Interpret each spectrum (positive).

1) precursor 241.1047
241.1051:100[C10H18NaO5+ (precursor)] 165.0911:35[C10H13O2+] 123.0805:20 223.1327:18 99.0441:18[C5H7O2+] 224.1001:17 163.1119:17 205.1225:16 125.0961:15[C8H13O+] 181.0861:15[C10H13O3+]
Call: Likely formula C10H18O5 ([M+Na]+, ion C10H18NaO5+). Another ion of the same compound would help confirm this. Elutes at 261 s.

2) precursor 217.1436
101.0598:100[C5H9O2+] 85.0649:85[C5H9O+] 135.1016:55[C6H15O3+] 83.0493:47[C5H7O+] 81.0701:41[C6H9+] 117.0910:33[C6H13O2+] 99.0805:28[C6H11O+] 155.0704:13[C8H11O3+] 173.0811:11[C8H13O4+] 111.0441:8[C6H7O2+]
Call: The ion is C11H21O4+. Elutes at 291 s.

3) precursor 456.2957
267.1592:100[C15H23O4+] 249.1486:88[C15H21O3+] 209.1172:44[C12H17O3+] 172.1333:39[C9H18NO2+] 231.1380:27[C15H19O2+] 99.0441:26[C5H7O2+] 173.1167:22[C9H17O3+] 191.1067:22[C12H15O2+] 167.1067:22[C10H15O2+] 189.1274:20[C13H17O+]
Call: The ion is C24H42NO7+. Elutes at 411 s.

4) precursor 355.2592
154.1227:100[C9H16NO+] 168.1383:82[C10H18NO+] 171.1492:51[C9H19N2O+] 185.1649:36[C10H21N2O+] 183.1017:18[C10H15O3+] 319.2382:16[C19H31N2O2+] 109.1012:12[C8H13+] 337.2485:11[C19H33N2O3+] 319.1917:11 95.0855:10[C7H11+]
Call: Likely formula C19H34N2O4 ([M+H]+, ion C19H35N2O4+). Elutes at 416 s.

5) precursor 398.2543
151.0755:100[C9H11O2+] 209.1173:35[C12H17O3+] 109.0649:29[C7H9O+] 99.0441:19[C5H7O2+] 191.1067:12[C12H15O2+] 89.0598:8 183.1017:8[C10H15O3+] 149.0962:7[C10H13O+] 363.1799:6 165.0909:5[C10H13O2+]
Call: The ion is C21H36NO6+. Another ion of the same compound would help confirm this. Elutes at 428 s.

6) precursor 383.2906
196.1697:100[C12H22NO+] 192.1384:41[C12H18NO+] 213.1964:25[C12H25N2O+] 119.0493:12[C8H7O+] 149.0598:7[C9H9O2+] 95.0856:7[C7H11+] 365.2800:7[C21H37N2O3+] 195.1857:7[C12H23N2+] 347.2690:6[C21H35N2O2+] 107.0856:6[C8H11+]
Call: Likely formula C21H38N2O4 ([M+H]+, ion C21H39N2O4+). Elutes at 485 s.

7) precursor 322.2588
97.1012:100[C7H13+] 143.1067:89[C8H15O2+] 163.1329:85[C8H19O3+] 125.0961:74[C8H13O+] 107.0703:28[C4H11O3+] 89.0598:23[C4H9O2+] 99.0805:18[C6H11O+] 83.0857:11[C6H11+] 107.0855:10[C8H11+] 133.1011:8
Call: Likely formula C16H32O5 ([M+NH4]+, ion C16H36NO5+). Elutes at 511 s.

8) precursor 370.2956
154.1227:100[C9H16NO+] 172.1332:79[C9H18NO2+] 352.2849:20[C21H38NO3+] 109.1012:14 334.2741:6[C21H36NO2+] 137.0961:5[C9H13O+] 95.0855:5[C7H11+] 107.0855:4[C8H11+] 353.2326:4 335.2216:4
Call: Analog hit: 3-hydroxylauroyl GABA | CCCCCCCCCC(O)CC(=O)NCCCC(=O)O | [M+H]+ | delta +68.0626 | +C5H8. Formula C21H39NO4, [M+H]+. Treat the relationship as a lead only. Elutes at 553 s.

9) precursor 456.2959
127.0754:100[C7H11O2+] 99.0441:55[C5H7O2+] 233.1537:48[C15H21O2+] 249.1485:40[C15H21O3+] 109.0648:36[C7H9O+] 167.1068:35[C10H15O2+] 107.0856:34[C8H11+] 193.1225:33[C12H17O2+] 153.0912:32[C9H13O2+] 83.0493:32[C5H7O+]
Call: The ion is C24H42NO7+. Elutes at 558 s.

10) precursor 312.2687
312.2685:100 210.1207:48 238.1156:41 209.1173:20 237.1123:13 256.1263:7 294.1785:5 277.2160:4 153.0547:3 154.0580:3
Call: No annotation. Elutes at 562 s.

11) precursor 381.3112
154.1227:100[C9H16NO+] 171.1493:62[C9H19N2O+] 109.1012:11[C8H13+] 349.2853:11[C21H37N2O2+] 210.1853:8[C13H24NO+] 95.0855:8[C7H11+] 196.1695:7[C12H22NO+] 93.0699:6[C7H9+] 107.0855:5[C8H11+] 137.0961:4[C9H13O+]
Call: Best ion formula, uncertain: C22H41N2O3+. Elutes at 567 s.

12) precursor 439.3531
196.1696:100[C12H22NO+] 210.1853:44[C13H24NO+] 213.1962:31[C12H25N2O+] 163.0754:12[C10H11O2+] 182.1540:11[C11H20NO+] 125.0598:11[C7H9O2+] 95.0856:10[C7H11+] 107.0855:9[C8H11+] 227.2118:9[C13H27N2O+] 403.3321:9[C25H43N2O2+]
Call: The ion is C25H47N2O4+. Elutes at 583 s.

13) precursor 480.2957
235.1692:100[C15H23O2+] 159.1169:92[C12H15+] 217.1588:84[C15H21O+] 173.1325:69[C13H17+] 199.1481:65[C15H19+] 448.3037:40 157.1012:34[C12H13+] 149.0597:28[C9H9O2+] 119.0855:26[C9H11+] 133.1012:25
Call: Likely formula C26H38O7 ([M+NH4]+, ion C26H42NO7+). Likely class: Prenol lipids. Elutes at 597 s.

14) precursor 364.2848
107.0856:100[C8H11+] 133.1013:81 95.0856:75[C7H11+] 81.0701:70[C6H9+] 98.0966:63[C6H12N+] 93.0699:63[C7H9+] 125.0962:60[C8H13O+] 94.0653:59[C6H8N+] 149.0599:57[C9H9O2+] 220.1700:49[C14H22NO+]
Call: The ion is C22H38NO3+. Elutes at 618 s.

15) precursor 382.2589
95.0491:100[C6H7O+] 113.0597:78[C6H9O2+] 154.1226:49[C9H16NO+] 221.1537:45[C14H21O2+] 121.1011:28 203.1431:19[C14H19O+] 172.1332:19[C9H18NO2+] 239.1641:12[C14H23O3+] 109.1012:12[C8H13+] 185.1326:12[C14H17+]
Call: Best ion formula, uncertain: C21H36NO5+. Elutes at 623 s.

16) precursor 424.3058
169.1224:100[C10H17O2+] 196.1696:93[C12H22NO+] 210.1853:80[C13H24NO+] 107.0856:79[C8H11+] 151.1118:78[C10H15O+] 214.1802:59[C12H24NO2+] 211.1886:56 163.0754:53[C10H11O2+] 113.0597:50[C6H9O2+] 95.0492:49[C6H7O+]
Call: The ion is C24H42NO5+. Elutes at 623 s.

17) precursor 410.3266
378.3007:100[C23H40NO3+] 95.0856:98[C7H11+] 155.1067:94[C9H15O2+] 182.1541:92[C11H20NO+] 109.1012:90[C8H13+] 360.2899:84[C23H38NO2+] 163.0754:78[C10H11O2+] 200.1645:69[C11H22NO2+] 107.0856:67[C8H11+] 97.0648:63[C6H9O+]
Call: The ion is C24H44NO4+. Elutes at 625 s.

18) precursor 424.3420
392.3161:100[C24H42NO3+] 169.1223:89[C10H17O2+] 374.3054:85[C24H40NO2+] 200.1644:72[C11H22NO2+] 109.1012:62[C8H13+] 182.1540:59[C11H20NO+] 123.1168:56[C9H15+] 107.0855:40[C8H11+] 93.0699:30[C7H9+] 163.0753:26[C10H11O2+]
Call: The ion is C25H46NO4+. Elutes at 635 s.

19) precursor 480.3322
149.0598:100[C9H9O2+] 135.1169:97[C10H15+] 85.0649:79[C5H9O+] 107.0856:73[C8H11+] 163.0755:73[C10H11O2+] 139.1118:72[C9H15O+] 121.1012:59 95.0855:57[C7H11+] 253.2166:57[C16H29O2+] 93.0700:52[C7H9+]
Call: The ion is C27H46NO6+. Elutes at 651 s.

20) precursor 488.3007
163.0754:100[C10H11O2+] 105.0699:49[C8H9+] 159.1169:43[C12H15+] 215.1432:28[C15H19O+] 233.1537:24[C15H21O2+] 157.1013:24[C12H13+] 105.0335:20[C7H5O+] 85.0649:19[C5H9O+] 175.1118:19[C12H15O+] 239.1278:16[C13H19O4+]
Call: The ion is C28H42NO6+. Elutes at 652 s.

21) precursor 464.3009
191.1795:100[C14H23+] 237.1851:91[C15H25O2+] 219.1745:70[C15H23O+] 161.1326:68[C12H17+] 135.1169:63[C10H15+] 95.0856:60[C7H11+] 201.1639:54[C15H21+] 107.0856:50[C8H11+] 93.0699:49[C7H9+] 121.1013:47
Call: Best ion formula, uncertain: C26H42NO6+. Elutes at 653 s.

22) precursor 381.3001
95.0492:100[C6H7O+] 113.0598:70[C6H9O2+] 229.1800:38[C13H25O3+] 121.1013:30 221.1538:22[C14H21O2+] 97.0650:17[C6H9O+] 203.1433:15[C14H19O+] 89.0598:13 109.1012:10[C8H13+] 119.0856:10[C9H11+]
Call: Best ion formula, uncertain: C23H41O4+. Elutes at 664 s.

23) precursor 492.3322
163.0755:100[C10H11O2+] 165.1275:36[C11H17O+] 147.1169:30[C11H15+] 209.1535:28[C13H21O2+] 237.1851:24[C15H25O2+] 105.0336:23[C7H5O+] 107.0855:22[C8H11+] 151.1118:19[C10H15O+] 161.1329:18[C12H17+] 109.1012:18[C8H13+]
Call: The ion is C28H46NO6+. Elutes at 664 s.

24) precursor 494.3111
153.1275:100[C10H17O+] 235.1693:78[C15H23O2+] 85.0649:67[C5H9O+] 149.0600:65[C9H9O2+] 109.1011:52[C8H13+] 95.0855:47[C7H11+] 107.0856:45[C8H11+] 163.0755:45[C10H11O2+] 135.1171:42[C10H15+] 93.0700:42[C7H9+]
Call: The ion is C27H44NO7+. Elutes at 677 s.

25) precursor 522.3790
169.1223:100[C10H17O2+] 163.0754:72[C10H11O2+] 267.2319:67[C17H31O2+] 145.1224:63[C8H17O2+] 107.0856:50[C8H11+] 135.1169:48[C10H15+] 95.0857:41[C7H11+] 235.1689:39[C15H23O2+] 109.1013:37[C8H13+] 125.0961:37[C8H13O+]
Call: The ion is C30H52NO6+. Elutes at 681 s.

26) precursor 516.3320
289.2164:100[C19H29O2+] 271.2057:16[C19H27O+] 191.1794:10[C14H23+] 95.0855:8[C7H11+] 253.1965:7 243.2110:7[C18H27+] 81.0702:5[C6H9+] 135.1170:5[C10H15+] 109.1012:5[C8H13+] 229.1776:4
Call: Best ion formula, uncertain: C30H46NO6+. Elutes at 689 s.

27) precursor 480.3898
89.0598:100 133.0859:99 131.0704:80[C6H11O3+] 121.0860:76 207.1227:75[C9H19O5+] 87.0442:74[C4H7O2+] 103.0753:30[C5H11O2+] 95.0855:10[C7H11+] 107.0856:10[C8H11+] 172.1333:9[C9H18NO2+]
Call: Likely formula C25H50O7 ([M+NH4]+, ion C25H54NO7+). Elutes at 692 s.

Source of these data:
Source given for the study: environmental samples
MS platform: Q Exactive
Preparation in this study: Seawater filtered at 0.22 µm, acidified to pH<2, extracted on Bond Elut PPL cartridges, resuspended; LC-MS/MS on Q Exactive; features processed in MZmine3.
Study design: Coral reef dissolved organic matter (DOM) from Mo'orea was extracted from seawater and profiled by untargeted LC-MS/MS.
Method: Q Exactive LC-MS/MS, PPL extract
Material: seawater DOM (PPL extract)
Setting: coral reef, Mo'orea
Project: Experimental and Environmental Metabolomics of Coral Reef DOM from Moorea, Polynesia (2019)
